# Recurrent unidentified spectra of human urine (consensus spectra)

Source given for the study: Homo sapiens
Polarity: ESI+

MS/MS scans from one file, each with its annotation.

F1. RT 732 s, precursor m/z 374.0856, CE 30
107.049	7	C7H7O+
112.087	4
181.011	4	C6H6NaO5+ (loss of C10H11NO3)
198.053	100	C10H9NNaO2+ (loss of C6H8O6)
199.022	7	C6H8NaO6+ (loss of C10H9NO2)
242.130	24
276.064	5
294.073	9	C15H13NNaO4+ (loss of CH4O4)
356.076	4
374.086	3	C16H17NNaO8+ (precursor)
Assignment: Composition C16H17NNaO8+; not identified further. May be an in-source fragment. Confidence 0.96.

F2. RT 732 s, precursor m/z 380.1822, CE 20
120.081	8	C8H10N+
151.076	5	C9H11O2+
169.086	5	C9H13O3+
177.055	9	C10H9O3+
187.097	3
205.016	4
205.085	4
235.108	100	C12H15N2O3+ (loss of C6H11NO3)
263.103	23	C13H15N2O4+ (loss of C5H11NO2)
265.155	3
Assignment: Likely formula C18H25N3O6 ([M+H]+, ion C18H26N3O6+). Likely class: Polypeptides. Confidence 1.00.
Structure candidates for C18H25N3O6 [M+H]+, most likely first: 0.46 Asp-Phe-Val, CC(C)C(NC(=O)C(Cc1ccccc1)NC(=O)C(N)CC(=O)O)C(=O)O; 0.05 Phe-Asp-Val, CC(C)C(NC(=O)C(CC(=O)O)NC(=O)C(N)Cc1ccccc1)C(=O)O; 0.49 none of these

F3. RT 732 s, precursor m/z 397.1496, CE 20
119.086	6	C9H11+
141.019	4	C6H5O4+
145.101	4	C11H13+
175.112	100	C12H15O+
193.123	4
203.107	4	C13H15O2+ (loss of C6H10O7)
221.079	12
361.129	4
379.139	6	C19H23O8+ (loss of H2O)
397.149	5	C19H25O9+ (precursor)
Assignment: Composition C19H25O9+; not identified further. Confidence 0.91.

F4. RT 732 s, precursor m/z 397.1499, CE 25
85.029	3
119.086	11	C9H11+
141.018	7	C6H5O4+
145.101	5	C11H13+
157.101	5	C12H13+
175.112	100	C12H15O+
193.123	2
203.107	5	C13H15O2+ (loss of C6H10O7)
221.080	7
Assignment: Composition C19H25O9+; not identified further. Likely class: Organooxygen compounds. Confidence 0.91.

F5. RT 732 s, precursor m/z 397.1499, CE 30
85.029	4
119.086	16	C9H11+
141.018	10	C6H5O4+
145.101	5	C11H13+
157.101	6	C12H13+
175.112	100	C12H15O+
203.107	4	C13H15O2+ (loss of C6H10O7)
221.079	5
Assignment: Composition C19H25O9+; not identified further. Likely class: Organooxygen compounds. Confidence 0.91.

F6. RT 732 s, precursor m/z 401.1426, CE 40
130.065	3
189.139	3
225.042	3
225.110	100	C10H18NaO4+ (loss of C6H8O6)
Assignment: Composition C16H26NaO10+; not identified further. Confidence 0.91.

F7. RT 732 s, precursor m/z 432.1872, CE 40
85.029	5	C4H5O2+
119.086	7	C9H11+
130.065	9
141.019	11	C6H5O4+
145.101	7	C11H13+
157.102	10	C12H13+
175.112	100	C12H15O+
203.107	6	C13H15O2+
206.049	7
250.039	10
Assignment: Likely formula C19H26O10 ([M+NH4]+, ion C19H30NO10+). Confidence 0.94.

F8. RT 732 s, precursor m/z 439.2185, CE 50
55.054	10	C4H7+
60.044	9	C2H6NO+
72.081	100	C4H10N+
102.055	8	C4H8NO2+
120.081	13	C8H10N+
122.060	4	C7H8NO+
129.066	7	C5H9N2O2+
147.076	6	C5H11N2O3+
159.113	6	C7H15N2O2+
263.176	7	C15H23N2O2+ (loss of C5H8N2O5)
Assignment: Likely formula C20H30N4O7 ([M+H]+, ion C20H31N4O7+). Likely class: Polypeptides. Confidence 0.98.
Structure candidates for C20H30N4O7 [M+H]+, most likely first: 0.11 CC(C)C(N)C(=O)NC(CO)C(=O)NC(CO)C(=O)NC(Cc1ccccc1)C(=O)O (in silico); 0.03 CC(C)C(NC(=O)C(CO)NC(=O)C(N)CO)C(=O)NC(Cc1ccccc1)C(=O)O (in silico); 0.86 none of these

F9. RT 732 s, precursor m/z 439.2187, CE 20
72.081	51	C4H10N+
166.086	3
175.071	5	C6H11N2O4+
246.145	3
256.129	100	C11H18N3O4+ (loss of C9H13NO3)
263.090	6
263.126	5
263.175	5	C15H23N2O2+ (loss of C5H8N2O5)
265.155	14	C14H21N2O3+ (loss of C6H10N2O4)
274.139	11	C11H20N3O5+ (loss of C9H11NO2)
Assignment: Likely formula C20H30N4O7 ([M+H]+, ion C20H31N4O7+). Confidence 0.98.
Structure candidates for C20H30N4O7 [M+H]+, most likely first: 0.18 CC(C)C(NC(=O)C(CO)NC(=O)C(N)CO)C(=O)NC(Cc1ccccc1)C(=O)O (in silico); 0.03 CC(C)C(N)C(=O)NC(CO)C(=O)NC(CO)C(=O)NC(Cc1ccccc1)C(=O)O (in silico); 0.79 none of these

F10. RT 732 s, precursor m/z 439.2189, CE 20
72.081	47	C4H10N+
157.836	5
175.071	10	C6H11N2O4+
256.130	100	C11H18N3O4+ (loss of C9H13NO3)
263.092	10	C14H15O5+ (loss of C6H16N4O2)
263.126	7
265.155	17	C14H21N2O3+ (loss of C6H10N2O4)
274.141	20	C11H20N3O5+ (loss of C9H11NO2)
302.961	5
393.869	5
Assignment: Likely formula C20H30N4O7 ([M+H]+, ion C20H31N4O7+). Confidence 0.97.
Structure candidates for C20H30N4O7 [M+H]+, most likely first: 0.18 CC(C)C(NC(=O)C(CO)NC(=O)C(N)CO)C(=O)NC(Cc1ccccc1)C(=O)O (in silico); 0.03 CC(C)C(N)C(=O)NC(CO)C(=O)NC(CO)C(=O)NC(Cc1ccccc1)C(=O)O (in silico); 0.79 none of these

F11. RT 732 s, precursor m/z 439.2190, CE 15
72.081	18	C4H10N+
175.072	3
207.012	3
256.129	100	C11H18N3O4+ (loss of C9H13NO3)
263.090	12	C12H13N3O4+•
263.126	6
265.155	17	C14H21N2O3+ (loss of C6H10N2O4)
274.140	32	C11H20N3O5+ (loss of C9H11NO2)
334.073	3
439.217	18	C20H31N4O7+ (precursor)
Assignment: Likely formula C20H30N4O7 ([M+H]+, ion C20H31N4O7+). Confidence 0.97.
Structure candidates for C20H30N4O7 [M+H]+, most likely first: 0.18 CC(C)C(NC(=O)C(CO)NC(=O)C(N)CO)C(=O)NC(Cc1ccccc1)C(=O)O (in silico); 0.03 CC(C)C(N)C(=O)NC(CO)C(=O)NC(CO)C(=O)NC(Cc1ccccc1)C(=O)O (in silico); 0.79 none of these

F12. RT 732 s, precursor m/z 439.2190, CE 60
55.054	16	C4H7+
56.965	4
60.044	17	C2H6NO+
72.081	100	C4H10N+
102.055	14	C4H8NO2+
120.081	13	C8H10N+
122.060	5	C7H8NO+
129.066	7	C5H9N2O2+
157.061	5	C6H9N2O3+
159.113	7	C7H15N2O2+
Assignment: Likely formula C20H30N4O7 ([M+H]+, ion C20H31N4O7+). Likely class: Polypeptides. Confidence 0.98.
Structure candidates for C20H30N4O7 [M+H]+, most likely first: 0.11 CC(C)C(N)C(=O)NC(CO)C(=O)NC(CO)C(=O)NC(Cc1ccccc1)C(=O)O (in silico); 0.03 CC(C)C(NC(=O)C(CO)NC(=O)C(N)CO)C(=O)NC(Cc1ccccc1)C(=O)O (in silico); 0.86 none of these

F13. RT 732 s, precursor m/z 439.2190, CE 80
55.054	29	C4H7+
56.965	13
60.044	33	C2H6NO+
72.081	100	C4H10N+
74.060	7	C3H8NO+
84.044	6	C4H6NO+
91.054	6	C7H7+
102.055	9	C4H8NO2+
103.054	7	C8H7+
120.081	19	C8H10N+
Assignment: Likely formula C20H30N4O7 ([M+H]+, ion C20H31N4O7+). Likely class: Polypeptides. Confidence 0.96.
Structure candidates for C20H30N4O7 [M+H]+, most likely first: 0.11 CC(C)C(N)C(=O)NC(CO)C(=O)NC(CO)C(=O)NC(Cc1ccccc1)C(=O)O (in silico); 0.03 CC(C)C(NC(=O)C(CO)NC(=O)C(N)CO)C(=O)NC(Cc1ccccc1)C(=O)O (in silico); 0.86 none of these

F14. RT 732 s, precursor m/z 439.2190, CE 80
55.054	31	C4H7+
56.965	20
60.044	27	C2H6NO+
72.081	100	C4H10N+
84.960	7
91.054	9	C7H7+
102.055	9	C4H8NO2+
120.081	21	C8H10N+
122.060	7	C7H8NO+
158.928	7
Assignment: Likely formula C20H30N4O7 ([M+H]+, ion C20H31N4O7+). Likely class: Polypeptides. Confidence 0.95.
Structure candidates for C20H30N4O7 [M+H]+, most likely first: 0.11 CC(C)C(N)C(=O)NC(CO)C(=O)NC(CO)C(=O)NC(Cc1ccccc1)C(=O)O (in silico); 0.03 CC(C)C(NC(=O)C(CO)NC(=O)C(N)CO)C(=O)NC(Cc1ccccc1)C(=O)O (in silico); 0.86 none of these

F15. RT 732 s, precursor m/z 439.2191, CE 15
72.081	15	C4H10N+
256.129	100	C11H18N3O4+ (loss of C9H13NO3)
263.090	6
263.125	5
265.155	12	C14H21N2O3+ (loss of C6H10N2O4)
274.140	40	C11H20N3O5+ (loss of C9H11NO2)
341.227	3
356.780	2
421.209	3
439.219	22	C20H31N4O7+ (precursor)
Assignment: Likely formula C20H30N4O7 ([M+H]+, ion C20H31N4O7+). Confidence 0.97.
Structure candidates for C20H30N4O7 [M+H]+, most likely first: 0.18 CC(C)C(NC(=O)C(CO)NC(=O)C(N)CO)C(=O)NC(Cc1ccccc1)C(=O)O (in silico); 0.03 CC(C)C(N)C(=O)NC(CO)C(=O)NC(CO)C(=O)NC(Cc1ccccc1)C(=O)O (in silico); 0.79 none of these

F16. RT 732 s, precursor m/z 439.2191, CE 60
55.054	11	C4H7+
60.045	21	C2H6NO+
72.081	100	C4H10N+
102.055	15	C4H8NO2+
120.081	16	C8H10N+
122.060	7	C7H8NO+
129.066	5	C5H9N2O2+
147.076	6	C5H11N2O3+
178.123	6	C11H16NO+
178.226	9
Assignment: Likely formula C20H30N4O7 ([M+H]+, ion C20H31N4O7+). Likely class: Polypeptides. Confidence 0.98.
Structure candidates for C20H30N4O7 [M+H]+, most likely first: 0.11 CC(C)C(N)C(=O)NC(CO)C(=O)NC(CO)C(=O)NC(Cc1ccccc1)C(=O)O (in silico); 0.03 CC(C)C(NC(=O)C(CO)NC(=O)C(N)CO)C(=O)NC(Cc1ccccc1)C(=O)O (in silico); 0.86 none of these

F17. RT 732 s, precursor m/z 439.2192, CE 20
72.081	47	C4H10N+
166.087	7	C9H12NO2+
175.072	8	C6H11N2O4+
247.037	3
256.130	100	C11H18N3O4+ (loss of C9H13NO3)
263.091	5
263.126	4
265.155	17	C14H21N2O3+ (loss of C6H10N2O4)
274.124	3
274.140	18	C11H20N3O5+ (loss of C9H11NO2)
Assignment: Likely formula C20H30N4O7 ([M+H]+, ion C20H31N4O7+). Confidence 0.97.
Structure candidates for C20H30N4O7 [M+H]+, most likely first: 0.18 CC(C)C(NC(=O)C(CO)NC(=O)C(N)CO)C(=O)NC(Cc1ccccc1)C(=O)O (in silico); 0.03 CC(C)C(N)C(=O)NC(CO)C(=O)NC(CO)C(=O)NC(Cc1ccccc1)C(=O)O (in silico); 0.79 none of these

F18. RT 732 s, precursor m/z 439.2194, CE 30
72.081	100	C4H10N+
147.077	6	C5H11N2O3+
157.061	7	C6H9N2O3+
166.087	7	C9H12NO2+
175.072	11	C6H11N2O4+
256.129	18	C11H18N3O4+ (loss of C9H13NO3)
263.091	4
263.126	4
263.176	6	C15H23N2O2+ (loss of C5H8N2O5)
265.155	6	C14H21N2O3+ (loss of C6H10N2O4)
Assignment: Likely formula C20H30N4O7 ([M+H]+, ion C20H31N4O7+). Likely class: Polypeptides. Confidence 1.00.
Structure candidates for C20H30N4O7 [M+H]+, most likely first: 0.17 CC(C)C(NC(=O)C(CO)NC(=O)C(N)CO)C(=O)NC(Cc1ccccc1)C(=O)O (in silico); 0.83 none of these

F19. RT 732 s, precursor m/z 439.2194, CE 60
55.054	12	C4H7+
56.965	5
60.044	17	C2H6NO+
72.081	100	C4H10N+
99.029	5
102.055	13	C4H8NO2+
120.080	16	C8H10N+
129.066	7	C5H9N2O2+
147.076	5	C5H11N2O3+
159.113	8	C7H15N2O2+
Assignment: Likely formula C20H30N4O7 ([M+H]+, ion C20H31N4O7+). Likely class: Polypeptides. Confidence 0.98.
Structure candidates for C20H30N4O7 [M+H]+, most likely first: 0.11 CC(C)C(N)C(=O)NC(CO)C(=O)NC(CO)C(=O)NC(Cc1ccccc1)C(=O)O (in silico); 0.03 CC(C)C(NC(=O)C(CO)NC(=O)C(N)CO)C(=O)NC(Cc1ccccc1)C(=O)O (in silico); 0.86 none of these

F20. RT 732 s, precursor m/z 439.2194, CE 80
55.054	24	C4H7+
56.965	17
60.044	33	C2H6NO+
72.081	100	C4H10N+
102.055	11	C4H8NO2+
103.054	7	C8H7+
120.081	17	C8H10N+
122.060	10	C7H8NO+
137.071	8	C7H9N2O+
178.227	7
Assignment: Likely formula C20H30N4O7 ([M+H]+, ion C20H31N4O7+). Likely class: Polypeptides. Confidence 0.96.
Structure candidates for C20H30N4O7 [M+H]+, most likely first: 0.11 CC(C)C(N)C(=O)NC(CO)C(=O)NC(CO)C(=O)NC(Cc1ccccc1)C(=O)O (in silico); 0.03 CC(C)C(NC(=O)C(CO)NC(=O)C(N)CO)C(=O)NC(Cc1ccccc1)C(=O)O (in silico); 0.86 none of these

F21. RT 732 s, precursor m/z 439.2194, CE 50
55.054	9	C4H7+
60.044	10	C2H6NO+
72.081	100	C4H10N+
102.055	5	C4H8NO2+
120.081	12	C8H10N+
129.066	8	C5H9N2O2+
147.076	9	C5H11N2O3+
157.061	11	C6H9N2O3+
159.113	10	C7H15N2O2+
175.071	5	C6H11N2O4+
Assignment: Likely formula C20H30N4O7 ([M+H]+, ion C20H31N4O7+). Likely class: Polypeptides. Confidence 0.97.
Structure candidates for C20H30N4O7 [M+H]+, most likely first: 0.11 CC(C)C(N)C(=O)NC(CO)C(=O)NC(CO)C(=O)NC(Cc1ccccc1)C(=O)O (in silico); 0.03 CC(C)C(NC(=O)C(CO)NC(=O)C(N)CO)C(=O)NC(Cc1ccccc1)C(=O)O (in silico); 0.86 none of these

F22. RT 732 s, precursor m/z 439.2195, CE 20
72.081	67	C4H10N+
166.086	4
175.071	8	C6H11N2O4+
245.116	4
256.129	100	C11H18N3O4+ (loss of C9H13NO3)
263.090	13	C12H13N3O4+•
263.126	7
263.176	13	C15H23N2O2+ (loss of C5H8N2O5)
265.155	23	C14H21N2O3+ (loss of C6H10N2O4)
274.140	17	C11H20N3O5+ (loss of C9H11NO2)
Assignment: Likely formula C20H30N4O7 ([M+H]+, ion C20H31N4O7+). Confidence 0.97.
Structure candidates for C20H30N4O7 [M+H]+, most likely first: 0.18 CC(C)C(NC(=O)C(CO)NC(=O)C(N)CO)C(=O)NC(Cc1ccccc1)C(=O)O (in silico); 0.03 CC(C)C(N)C(=O)NC(CO)C(=O)NC(CO)C(=O)NC(Cc1ccccc1)C(=O)O (in silico); 0.79 none of these

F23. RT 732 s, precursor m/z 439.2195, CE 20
72.081	48	C4H10N+
166.087	7	C9H12NO2+
175.071	4	C6H11N2O4+
256.130	100	C11H18N3O4+ (loss of C9H13NO3)
263.090	9
263.126	6
265.155	16	C14H21N2O3+ (loss of C6H10N2O4)
274.140	13	C11H20N3O5+ (loss of C9H11NO2)
281.069	5
359.387	4
Assignment: Likely formula C20H30N4O7 ([M+H]+, ion C20H31N4O7+). Confidence 0.96.
Structure candidates for C20H30N4O7 [M+H]+, most likely first: 0.18 CC(C)C(NC(=O)C(CO)NC(=O)C(N)CO)C(=O)NC(Cc1ccccc1)C(=O)O (in silico); 0.03 CC(C)C(N)C(=O)NC(CO)C(=O)NC(CO)C(=O)NC(Cc1ccccc1)C(=O)O (in silico); 0.79 none of these

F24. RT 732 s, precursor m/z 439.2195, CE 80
55.054	16	C4H7+
56.965	9
60.044	20	C2H6NO+
72.081	100	C4H10N+
84.044	8	C4H6NO+
102.055	11	C4H8NO2+
120.081	12	C8H10N+
122.060	7	C7H8NO+
129.066	9	C5H9N2O2+
312.786	7
Assignment: Likely formula C20H30N4O7 ([M+H]+, ion C20H31N4O7+). Likely class: Polypeptides. Confidence 0.96.
Structure candidates for C20H30N4O7 [M+H]+, most likely first: 0.11 CC(C)C(N)C(=O)NC(CO)C(=O)NC(CO)C(=O)NC(Cc1ccccc1)C(=O)O (in silico); 0.03 CC(C)C(NC(=O)C(CO)NC(=O)C(N)CO)C(=O)NC(Cc1ccccc1)C(=O)O (in silico); 0.86 none of these

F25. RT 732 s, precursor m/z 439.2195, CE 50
55.054	9	C4H7+
60.044	8	C2H6NO+
72.081	100	C4H10N+
102.055	10	C4H8NO2+
120.081	12	C8H10N+
129.066	7	C5H9N2O2+
147.076	11	C5H11N2O3+
157.061	8	C6H9N2O3+
178.227	11
263.175	7
Assignment: Likely formula C20H30N4O7 ([M+H]+, ion C20H31N4O7+). Likely class: Polypeptides. Confidence 0.95.
Structure candidates for C20H30N4O7 [M+H]+, most likely first: 0.11 CC(C)C(N)C(=O)NC(CO)C(=O)NC(CO)C(=O)NC(Cc1ccccc1)C(=O)O (in silico); 0.03 CC(C)C(NC(=O)C(CO)NC(=O)C(N)CO)C(=O)NC(Cc1ccccc1)C(=O)O (in silico); 0.86 none of these

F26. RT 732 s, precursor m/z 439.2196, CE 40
55.054	6	C4H7+
72.081	100	C4H10N+
120.081	8	C8H10N+
129.066	6	C5H9N2O2+
147.077	11	C5H11N2O3+
157.061	10	C6H9N2O3+
159.113	9	C7H15N2O2+
166.086	5	C9H12NO2+
175.071	4	C6H11N2O4+
263.092	4	C14H15O5+ (loss of C6H16N4O2)
Assignment: Likely formula C20H30N4O7 ([M+H]+, ion C20H31N4O7+). Likely class: Polypeptides. Confidence 0.96.
Structure candidates for C20H30N4O7 [M+H]+, most likely first: 0.17 CC(C)C(NC(=O)C(CO)NC(=O)C(N)CO)C(=O)NC(Cc1ccccc1)C(=O)O (in silico); 0.83 none of these

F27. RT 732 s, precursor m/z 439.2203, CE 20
72.081	45	C4H10N+
166.086	4
175.072	9	C6H11N2O4+
256.130	100	C11H18N3O4+ (loss of C9H13NO3)
263.091	10
263.126	3
263.176	4
265.156	22	C14H21N2O3+ (loss of C6H10N2O4)
274.141	16	C11H20N3O5+ (loss of C9H11NO2)
439.225	3	C20H31N4O7+ (precursor)
Assignment: Likely formula C20H30N4O7 ([M+H]+, ion C20H31N4O7+). Confidence 0.98.
Structure candidates for C20H30N4O7 [M+H]+, most likely first: 0.18 CC(C)C(NC(=O)C(CO)NC(=O)C(N)CO)C(=O)NC(Cc1ccccc1)C(=O)O (in silico); 0.03 CC(C)C(N)C(=O)NC(CO)C(=O)NC(CO)C(=O)NC(Cc1ccccc1)C(=O)O (in silico); 0.79 none of these

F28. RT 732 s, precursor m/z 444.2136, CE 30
83.061	15	C4H7N2+
199.005	9
285.124	38	C16H17N2O3+ (loss of C7H13NO3)
287.139	10	C16H19N2O3+ (loss of C7H11NO3)
331.129	22	C17H19N2O5+ (loss of C6H11NO)
359.124	16	C18H19N2O6+ (loss of C5H11N)
370.213	64	C21H28N3O3+ (loss of C2H2O3)
372.228	27	C21H30N3O3+ (loss of C2O3)
398.208	53	C22H28N3O4+ (loss of CH2O2)
444.213	100	C23H30N3O6+ (precursor)
Assignment: Likely formula C23H29N3O6 ([M+H]+, ion C23H30N3O6+). Confidence 0.83.

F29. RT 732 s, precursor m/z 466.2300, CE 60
60.045	84	C2H6NO+
70.029	11	C3H4NO+
72.081	74	C4H10N+
87.055	20	C3H7N2O+
115.050	100	C4H7N2O2+
120.081	27	C8H10N+
141.102	11	C7H13N2O+
157.061	60	C6H9N2O3+
167.045	12	C7H7N2O3+
185.056	14	C7H9N2O4+
Assignment: Composition C21H32N5O7+; not identified further. Likely class: Polypeptides. Confidence 1.00.

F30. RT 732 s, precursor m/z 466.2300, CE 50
60.044	100	C2H6NO+
72.081	90	C4H10N+
87.055	14	C3H7N2O+
115.050	83	C4H7N2O2+
120.081	26	C8H10N+
157.061	90	C6H9N2O3+
167.045	32	C7H7N2O3+
174.087	21	C6H12N3O3+
185.056	39	C7H9N2O4+
202.082	39	C7H12N3O4+
Assignment: Composition C21H32N5O7+; not identified further. Likely class: Polypeptides. Confidence 1.00.

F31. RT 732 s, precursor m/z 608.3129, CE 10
415.254	100	C18H39O10+ (loss of C6H11NO6)
608.313	53	C24H50NO16+ (precursor)
Assignment: Likely formula C24H46O16 ([M+NH4]+, ion C24H50NO16+). Confidence 0.94.
Structure candidates for C24H46O16 [M+NH4]+, most likely first: 0.19 O=C(O)C1OC(OCCOCCOCCOCCOCCOCCOCCOCCOCCO)C(O)C(O)C1O (in silico); 0.81 none of these

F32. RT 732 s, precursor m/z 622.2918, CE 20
89.060	19	C4H9O2+
103.039	37	C4H7O3+
133.086	33	C6H13O3+
147.065	9	C6H11O4+
177.112	16	C8H17O4+
191.091	8	C8H15O5+
235.118	13	C10H19O6+
383.228	7	C17H35O9+
411.223	6	C18H35O10+
429.233	100	C18H37O11+ (loss of C6H11NO6)
Assignment: Likely formula C24H44O17 ([M+NH4]+, ion C24H48NO17+). Likely class: Organooxygen compounds. Confidence 0.92.
Structure candidates for C24H44O17 [M+NH4]+, most likely first: 0.14 O=C(COCCOCCOCCOCCOCCOCCOCCOCCO)OC1OC(C(=O)O)C(O)C(O)C1O (in silico); 0.86 none of these

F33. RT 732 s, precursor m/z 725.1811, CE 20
198.053	61	C10H9NNaO2+
336.759	7
373.104	7	C18H17N2O7+
374.085	100	C16H17NNaO8+
383.457	6
401.354	6
427.983	7
537.504	6
570.265	7
707.720	7
Assignment: Composition C32H34N2NaO16+; not identified further. Confidence 0.92.

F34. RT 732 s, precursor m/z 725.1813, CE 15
198.053	19	C10H9NNaO2+
373.105	2
374.086	100	C16H17NNaO8+
Assignment: Composition C32H34N2NaO16+; not identified further. Confidence 0.92.

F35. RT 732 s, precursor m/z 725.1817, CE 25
112.061	4
185.034	4
198.053	100	C10H9NNaO2+
199.021	4	C6H8NaO6+
257.831	4
332.996	4
373.104	13	C18H17N2O7+
374.085	81	C16H17NNaO8+
391.115	7
569.308	4
Assignment: Composition C32H34N2NaO16+; not identified further. Confidence 0.92.

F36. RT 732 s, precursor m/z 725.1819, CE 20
198.053	75	C10H9NNaO2+
199.021	2
373.105	5	C21H18NaO5+
374.085	100	C16H17NNaO8+
391.116	3
420.151	2
461.449	2
522.023	2
573.926	2
692.829	2
Assignment: Composition C32H34N2NaO16+; not identified further. Confidence 0.92.

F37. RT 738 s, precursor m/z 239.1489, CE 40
56.965	3
70.065	2
84.960	4
87.044	2
89.060	100	C4H9O2+ (loss of C6H14O4)
107.070	2
133.086	3
198.024	4
218.929	2
Assignment: Likely formula C10H22O6 ([M+H]+, ion C10H23O6+). Confidence 0.93.
Structure candidates for C10H22O6 [M+H]+, most likely first: 0.43 pentaethylene glycol, OCCOCCOCCOCCOCCO; 0.57 none of these

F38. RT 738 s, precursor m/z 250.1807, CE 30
58.065	100	C3H8N+ (loss of C12H16O2)
147.044	6
190.086	4
194.126	4
198.923	5
204.102	4
206.048	5
207.982	4
224.059	6
232.096	3
Assignment: Likely formula C15H23NO2 ([M+H]+, ion C15H24NO2+). Confidence 0.92.
Structure candidates for C15H23NO2 [M+H]+, most likely first: 0.43 N,O-Desmethyltramadol, CN(C)CC1CCCCC1(O)c1cccc(O)c1; 0.03 COc1cccc(C2(O)CCCC2CN(C)C)c1; 0.54 none of these
